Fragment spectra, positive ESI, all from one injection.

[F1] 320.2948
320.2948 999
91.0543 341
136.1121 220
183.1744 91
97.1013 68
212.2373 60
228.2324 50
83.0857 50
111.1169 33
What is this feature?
Likely formula C21H38NO ([M]+, ion C21H38NO+). Class: Benzene and substituted derivatives. Elutes at 4.5 min.
Peak formulas, by exact mass: 83.0857: C6H11+ | 91.0543: C7H7+ | 97.1013: C7H13+ | 111.1169: C8H15+ | 136.1121: C9H14N+ | 183.1744: C12H23O+ | 212.2373: C14H30N+ | 228.2324: C14H30NO+ (C7H8 lost) | 320.2948: C21H38NO+ (precursor)

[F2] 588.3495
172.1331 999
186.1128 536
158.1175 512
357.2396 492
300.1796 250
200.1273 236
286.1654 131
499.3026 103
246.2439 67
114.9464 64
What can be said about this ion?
Not annotated. Elutes at 4.8 min.

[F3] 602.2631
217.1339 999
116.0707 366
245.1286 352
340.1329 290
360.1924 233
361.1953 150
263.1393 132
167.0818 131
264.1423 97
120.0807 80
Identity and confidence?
Likely formula C29H39N5O7S ([M+H]+, ion C29H40N5O7S+). Elutes at 3.1 min.
Peak formulas, by exact mass: 116.0707: C5H10NO2+ | 120.0807: C8H10N+ | 167.0818: C8H11N2O2+ | 217.1339: C13H17N2O+ | 245.1286: C14H17N2O2+ | 263.1393: C14H19N2O3+ | 264.1423: C15H22NOS+ | 340.1329: C15H22N3O4S+
Possible structures for C29H39N5O7S [M+H]+ (probability): 22% CSCCC(NC(=O)C1CCC(=O)N1)C(=O)N1CCCC1C(=O)NC(Cc1ccccc1)C(=O)N1CCCC1C(=O)O (in silico) | 78% something else

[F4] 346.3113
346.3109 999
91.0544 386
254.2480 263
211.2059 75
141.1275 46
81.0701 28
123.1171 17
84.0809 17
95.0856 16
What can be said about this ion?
Likely formula C23H40NO ([M]+, ion C23H40NO+). Class: Benzene and substituted derivatives. Elutes at 5.0 min.
Peak formulas, by exact mass: 81.0701: C6H9+ | 84.0809: C5H10N+ | 91.0544: C7H7+ | 95.0856: C7H11+ | 123.1171: C9H15+ | 141.1275: C9H17O+ | 211.2059: C14H27O+ | 254.2480: C16H32NO+ (C7H8 lost) | 346.3109: C23H40NO+ (precursor)
Possible structures for C23H40NO [M]+ (probability): 6% CC(=O)CCCCCCCCCCCC[N+](C)(C)Cc1ccccc1 | 4% CCCCCCCCCCCC(=O)CC[N+](C)(C)Cc1ccccc1 (in silico) | 3% CCCCCCCCC(=O)CCCCC[N+](C)(C)Cc1ccccc1 (in silico) | 87% something else

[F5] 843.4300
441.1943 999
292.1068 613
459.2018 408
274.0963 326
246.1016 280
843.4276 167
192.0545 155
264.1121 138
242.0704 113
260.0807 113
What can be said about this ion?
No annotation. Elutes at 4.1 min.

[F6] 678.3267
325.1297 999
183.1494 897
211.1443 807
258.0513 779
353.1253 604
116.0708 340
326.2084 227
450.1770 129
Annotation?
Unknown. Elutes at 4.2 min.

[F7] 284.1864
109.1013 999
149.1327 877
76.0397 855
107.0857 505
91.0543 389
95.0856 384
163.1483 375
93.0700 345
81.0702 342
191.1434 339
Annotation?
No annotation. Elutes at 4.0 min.

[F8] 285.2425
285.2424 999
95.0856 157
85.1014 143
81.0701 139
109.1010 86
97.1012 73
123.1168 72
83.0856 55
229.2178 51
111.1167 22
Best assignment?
The ion is C17H33O3+. Elutes at 4.8 min.
Peak formulas, by exact mass: 81.0701: C6H9+ | 83.0856: C6H11+ | 85.1014: C6H13+ | 95.0856: C7H11+ | 97.1012: C7H13+ | 109.1010: C8H13+ | 111.1167: C8H15+ | 123.1168: C9H15+ | 285.2424: C17H33O3+ (precursor)

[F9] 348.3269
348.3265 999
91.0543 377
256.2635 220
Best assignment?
The ion is C23H42NO+. Class: Benzene and substituted derivatives. Elutes at 4.4 min.
Peak formulas, by exact mass: 91.0543: C7H7+ | 256.2635: C16H34NO+ (C7H8 lost) | 348.3265: C23H42NO+ (precursor)

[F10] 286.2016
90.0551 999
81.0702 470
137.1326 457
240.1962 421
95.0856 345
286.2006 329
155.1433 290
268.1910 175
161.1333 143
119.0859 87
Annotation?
The ion is C15H28NO4+. Elutes at 4.2 min.
Peak formulas, by exact mass: 81.0702: C6H9+ | 90.0551: C3H8NO2+ | 95.0856: C7H11+ | 119.0859: C9H11+ | 137.1326: C10H17+ | 155.1433: C10H19O+ | 161.1333: C12H17+ | 240.1962: C14H26NO2+ (CH2O2 lost) | 268.1910: C15H26NO3+ (H2O lost) | 286.2006: C15H28NO4+ (precursor)

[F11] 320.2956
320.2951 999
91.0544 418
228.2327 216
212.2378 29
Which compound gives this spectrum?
The ion is C21H38NO+. Class: Benzene and substituted derivatives. Elutes at 3.9 min.
Peak formulas, by exact mass: 91.0544: C7H7+ | 212.2378: C14H30N+ | 228.2327: C14H30NO+ (C7H8 lost) | 320.2951: C21H38NO+ (precursor)
Possible structures for C21H38NO [M]+ (probability): 18% benzyl-(2-hydroxydodecyl)-dimethylazanium, CCCCCCCCCCC(O)C[N+](C)(C)Cc1ccccc1 | 12% benzyl-(12-hydroxydodecyl)-dimethylazanium, C[N+](C)(CCCCCCCCCCCCO)Cc1ccccc1 | 5% benzyl-(11-hydroxydodecyl)-dimethylazanium, CC(O)CCCCCCCCCC[N+](C)(C)Cc1ccccc1 | 65% something else

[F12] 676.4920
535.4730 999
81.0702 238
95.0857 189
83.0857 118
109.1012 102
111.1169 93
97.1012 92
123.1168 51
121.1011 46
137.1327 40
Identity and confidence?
Level 3: PE 31:1 | C36H70NO8P | [M+H]+. Elutes at 4.9 min.
Peak formulas, by exact mass: 81.0702: C6H9+ | 83.0857: C6H11+ | 95.0857: C7H11+ | 97.1012: C7H13+ | 109.1012: C8H13+ | 111.1169: C8H15+ | 121.1011: C9H13+ | 123.1168: C9H15+ | 137.1327: C10H17+ | 535.4730: C34H63O4+

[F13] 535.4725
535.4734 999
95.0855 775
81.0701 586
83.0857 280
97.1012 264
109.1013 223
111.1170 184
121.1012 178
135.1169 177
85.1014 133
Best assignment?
The ion is C34H63O4+. Class: Glycerolipids. Elutes at 5.0 min.
Peak formulas, by exact mass: 81.0701: C6H9+ | 83.0857: C6H11+ | 85.1014: C6H13+ | 95.0855: C7H11+ | 97.1012: C7H13+ | 109.1013: C8H13+ | 111.1170: C8H15+ | 121.1012: C9H13+ | 135.1169: C10H15+ | 535.4734: C34H63O4+ (precursor)

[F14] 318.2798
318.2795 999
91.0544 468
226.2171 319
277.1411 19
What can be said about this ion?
The ion is C21H36NO+. Class: Benzene and substituted derivatives. Elutes at 4.2 min.
Peak formulas, by exact mass: 91.0544: C7H7+ | 226.2171: C14H28NO+ (C7H8 lost) | 318.2795: C21H36NO+ (precursor)

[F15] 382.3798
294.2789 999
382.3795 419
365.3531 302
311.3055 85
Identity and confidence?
Likely formula C23H47N3O ([M+H]+, ion C23H48N3O+). Class: Carboximidic acids and derivatives. Elutes at 4.6 min.
Peak formulas, by exact mass: 294.2789: C19H36NO+ (C4H12N2 lost) | 311.3055: C19H39N2O+ (C4H9N lost) | 365.3531: C23H45N2O+ (NH3 lost) | 382.3795: C23H48N3O+ (precursor)

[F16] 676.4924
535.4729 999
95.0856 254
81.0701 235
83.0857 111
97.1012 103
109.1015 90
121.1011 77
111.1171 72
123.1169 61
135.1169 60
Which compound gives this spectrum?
Level 3: PE 31:1 | C36H70NO8P | [M+H]+. Only the total of carbons and double bonds is known. Elutes at 5.0 min.
Peak formulas, by exact mass: 81.0701: C6H9+ | 83.0857: C6H11+ | 95.0856: C7H11+ | 97.1012: C7H13+ | 109.1015: C8H13+ | 111.1171: C8H15+ | 121.1011: C9H13+ | 123.1169: C9H15+ | 135.1169: C10H15+ | 535.4729: C34H63O4+

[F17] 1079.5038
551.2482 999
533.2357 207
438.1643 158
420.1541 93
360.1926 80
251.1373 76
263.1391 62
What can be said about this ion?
Unassigned. Elutes at 3.5 min.

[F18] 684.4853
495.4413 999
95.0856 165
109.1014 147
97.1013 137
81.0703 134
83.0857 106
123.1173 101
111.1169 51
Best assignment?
Lipid: PG 28:0 (C34H67O10P, [M+NH4]+). Elutes at 5.0 min.
Peak formulas, by exact mass: 81.0703: C6H9+ | 83.0857: C6H11+ | 95.0856: C7H11+ | 97.1013: C7H13+ | 109.1014: C8H13+ | 111.1169: C8H15+ | 123.1173: C9H15+ | 495.4413: C31H59O4+

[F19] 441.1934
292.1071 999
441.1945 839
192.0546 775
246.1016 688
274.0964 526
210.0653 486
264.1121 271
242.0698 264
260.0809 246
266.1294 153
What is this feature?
No annotation. Elutes at 4.1 min.

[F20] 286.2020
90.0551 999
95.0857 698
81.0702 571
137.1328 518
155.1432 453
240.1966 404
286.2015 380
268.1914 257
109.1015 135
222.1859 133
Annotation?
The ion is C15H28NO4+. Class: Carboxylic acids and derivatives. Elutes at 4.3 min.
Peak formulas, by exact mass: 81.0702: C6H9+ | 90.0551: C3H8NO2+ | 95.0857: C7H11+ | 109.1015: C8H13+ | 137.1328: C10H17+ | 155.1432: C10H19O+ | 222.1859: C14H24NO+ (CH2O2 + H2O lost) | 240.1966: C14H26NO2+ (CH2O2 lost) | 268.1914: C15H26NO3+ (H2O lost) | 286.2015: C15H28NO4+ (precursor)

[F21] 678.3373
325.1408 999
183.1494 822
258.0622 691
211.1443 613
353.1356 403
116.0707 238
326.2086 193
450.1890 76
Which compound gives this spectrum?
Unassigned. Elutes at 3.5 min.

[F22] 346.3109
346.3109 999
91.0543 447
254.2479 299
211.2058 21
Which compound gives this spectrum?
Likely formula C23H40NO ([M]+, ion C23H40NO+). Class: Benzene and substituted derivatives. Elutes at 4.9 min.
Peak formulas, by exact mass: 91.0543: C7H7+ | 211.2058: C14H27O+ | 254.2479: C16H32NO+ (C7H8 lost) | 346.3109: C23H40NO+ (precursor)
Possible structures for C23H40NO [M]+ (probability): 6% CC(=O)CCCCCCCCCCCC[N+](C)(C)Cc1ccccc1 | 4% CCCCCCCCCCCC(=O)CC[N+](C)(C)Cc1ccccc1 (in silico) | 3% CCCCCCCCC(=O)CCCCC[N+](C)(C)Cc1ccccc1 (in silico) | 87% something else

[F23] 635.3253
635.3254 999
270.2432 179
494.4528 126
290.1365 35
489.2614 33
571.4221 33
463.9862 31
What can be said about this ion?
No annotation. Elutes at 4.5 min.

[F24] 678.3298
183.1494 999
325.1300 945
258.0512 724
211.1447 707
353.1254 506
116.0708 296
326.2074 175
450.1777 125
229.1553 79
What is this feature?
Unassigned. Elutes at 4.2 min.

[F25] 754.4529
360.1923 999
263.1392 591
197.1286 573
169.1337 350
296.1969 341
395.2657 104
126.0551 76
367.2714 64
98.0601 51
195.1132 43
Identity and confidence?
The ion is C39H60N7O8+. Class: Polypeptides. Elutes at 3.1 min.
Peak formulas, by exact mass: 98.0601: C5H8NO+ | 126.0551: C6H8NO2+ | 169.1337: C9H17N2O+ | 195.1132: C10H15N2O2+ | 197.1286: C10H17N2O2+ | 263.1392: C14H19N2O3+ | 296.1969: C15H26N3O3+ | 367.2714: C19H35N4O3+

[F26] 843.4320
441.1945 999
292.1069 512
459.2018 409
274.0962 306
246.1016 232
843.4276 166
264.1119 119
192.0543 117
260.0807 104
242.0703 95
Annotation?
No annotation. Elutes at 4.1 min.

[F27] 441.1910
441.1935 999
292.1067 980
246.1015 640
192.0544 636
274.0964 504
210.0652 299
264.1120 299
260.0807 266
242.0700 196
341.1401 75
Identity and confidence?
No confident match or formula. Elutes at 4.1 min.

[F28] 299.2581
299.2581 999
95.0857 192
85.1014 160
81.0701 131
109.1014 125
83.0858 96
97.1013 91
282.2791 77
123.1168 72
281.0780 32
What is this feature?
The ion is C18H35O3+. Elutes at 5.1 min.
Peak formulas, by exact mass: 81.0701: C6H9+ | 83.0858: C6H11+ | 85.1014: C6H13+ | 95.0857: C7H11+ | 97.1013: C7H13+ | 109.1014: C8H13+ | 123.1168: C9H15+ | 299.2581: C18H35O3+ (precursor)

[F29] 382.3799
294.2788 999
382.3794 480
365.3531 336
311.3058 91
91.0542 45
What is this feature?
Likely formula C23H47N3O ([M+H]+, ion C23H48N3O+). Class: Carboximidic acids and derivatives. Elutes at 4.5 min.
Peak formulas, by exact mass: 91.0542: C7H7+ | 294.2788: C19H36NO+ (C4H12N2 lost) | 311.3058: C19H39N2O+ (C4H9N lost) | 365.3531: C23H45N2O+ (NH3 lost) | 382.3794: C23H48N3O+ (precursor)

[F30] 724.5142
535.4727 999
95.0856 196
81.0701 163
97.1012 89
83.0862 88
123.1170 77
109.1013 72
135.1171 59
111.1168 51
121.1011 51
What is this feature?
Fragments are those of a phosphatidylglycerol (or its isomer BMP). Mass fits PG 31:1, C37H71O10P, as [M+NH4]+. Only the total of carbons and double bonds is known. Elutes at 5.0 min.
Peak formulas, by exact mass: 81.0701: C6H9+ | 83.0862: C6H11+ | 95.0856: C7H11+ | 97.1012: C7H13+ | 109.1013: C8H13+ | 111.1168: C8H15+ | 121.1011: C9H13+ | 123.1170: C9H15+ | 135.1171: C10H15+ | 535.4727: C34H63O4+

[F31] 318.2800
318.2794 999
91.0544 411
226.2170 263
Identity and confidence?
Likely formula C21H36NO ([M]+, ion C21H36NO+). Class: Benzene and substituted derivatives. Elutes at 4.0 min.
Peak formulas, by exact mass: 91.0544: C7H7+ | 226.2170: C14H28NO+ (C7H8 lost) | 318.2794: C21H36NO+ (precursor)
Possible structures for C21H36NO [M]+ (probability): 23% CC(=O)CCCCCCCCCC[N+](C)(C)Cc1ccccc1 (in silico) | 77% something else

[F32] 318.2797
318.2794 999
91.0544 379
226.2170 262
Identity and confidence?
The ion is C21H36NO+. Class: Benzene and substituted derivatives. Elutes at 4.1 min.
Peak formulas, by exact mass: 91.0544: C7H7+ | 226.2170: C14H28NO+ (C7H8 lost) | 318.2794: C21H36NO+ (precursor)

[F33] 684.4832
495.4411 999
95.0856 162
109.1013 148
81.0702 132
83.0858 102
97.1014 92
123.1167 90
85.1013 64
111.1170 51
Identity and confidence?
[M+NH4]+ of PG 28:0, C34H67O10P (rule-based lipid annotation). Elutes at 5.0 min.
Peak formulas, by exact mass: 81.0702: C6H9+ | 83.0858: C6H11+ | 85.1013: C6H13+ | 95.0856: C7H11+ | 97.1014: C7H13+ | 109.1013: C8H13+ | 111.1170: C8H15+ | 123.1167: C9H15+ | 495.4411: C31H59O4+

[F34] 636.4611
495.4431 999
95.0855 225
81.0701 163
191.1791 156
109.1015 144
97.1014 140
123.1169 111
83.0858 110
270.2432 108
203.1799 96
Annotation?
Level 3: PE 28:0 | C33H66NO8P | [M+H]+. Elutes at 5.0 min.
Peak formulas, by exact mass: 81.0701: C6H9+ | 83.0858: C6H11+ | 95.0855: C7H11+ | 97.1014: C7H13+ | 109.1015: C8H13+ | 123.1169: C9H15+ | 191.1791: C14H23+ | 203.1799: C15H23+ | 270.2432: C16H32NO2+ | 495.4431: C31H59O4+

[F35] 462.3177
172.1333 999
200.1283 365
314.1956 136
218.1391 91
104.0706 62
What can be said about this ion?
Likely formula C22H40N2O7 ([M+NH4]+, ion C22H44N3O7+). Class: Peptidomimetics. Elutes at 4.5 min.
Peak formulas, by exact mass: 104.0706: C4H10NO2+ | 172.1333: C9H18NO2+ | 200.1283: C10H18NO3+ | 218.1391: C10H20NO4+ | 314.1956: C16H28NO5+

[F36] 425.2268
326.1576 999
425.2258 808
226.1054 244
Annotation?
Likely formula C19H34N2O7 ([M+Na]+, ion C19H34N2NaO7+). Elutes at 3.8 min.
Peak formulas, by exact mass: 226.1054: C9H17NNaO4+ | 326.1576: C14H25NNaO6+ (C5H9NO lost) | 425.2258: C19H34N2NaO7+ (precursor)
Possible structures for C19H34N2O7 [M+Na]+ (probability): 14% CC(C)CC(O)C(=O)NC(C)C(=O)OC(C(=O)NC(C(=O)O)C(C)C)C(C)C | 86% something else

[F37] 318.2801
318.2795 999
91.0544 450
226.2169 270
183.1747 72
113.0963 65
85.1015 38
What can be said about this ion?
The ion is C21H36NO+. Class: Benzene and substituted derivatives. Elutes at 4.3 min.
Peak formulas, by exact mass: 85.1015: C6H13+ | 91.0544: C7H7+ | 113.0963: C7H13O+ | 183.1747: C12H23O+ | 226.2169: C14H28NO+ (C7H8 lost) | 318.2795: C21H36NO+ (precursor)

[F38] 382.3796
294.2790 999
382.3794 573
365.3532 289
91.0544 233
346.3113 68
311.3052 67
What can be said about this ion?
Likely formula C23H47N3O ([M+H]+, ion C23H48N3O+). Class: Carboximidic acids and derivatives. Elutes at 4.7 min.
Peak formulas, by exact mass: 91.0544: C7H7+ | 294.2790: C19H36NO+ (C4H12N2 lost) | 311.3052: C19H39N2O+ (C4H9N lost) | 365.3532: C23H45N2O+ (NH3 lost) | 382.3794: C23H48N3O+ (precursor)

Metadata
Organism or sample type: Bacillus cereus
MS platform: Q Exactive
Preparation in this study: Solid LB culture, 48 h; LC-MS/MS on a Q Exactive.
Study design: Bacillus cereus AH187 wild type and mutant strains were grown on solid LB medium for 48 h. The design compares mutants with the wild type by untargeted mass spectrometry.
Time: 48 h
Medium: LB agar
Strain: AH187
Genotype: tasA mutant
Study: Baccereus
Tags: Bacillus cereus mutants
MassIVE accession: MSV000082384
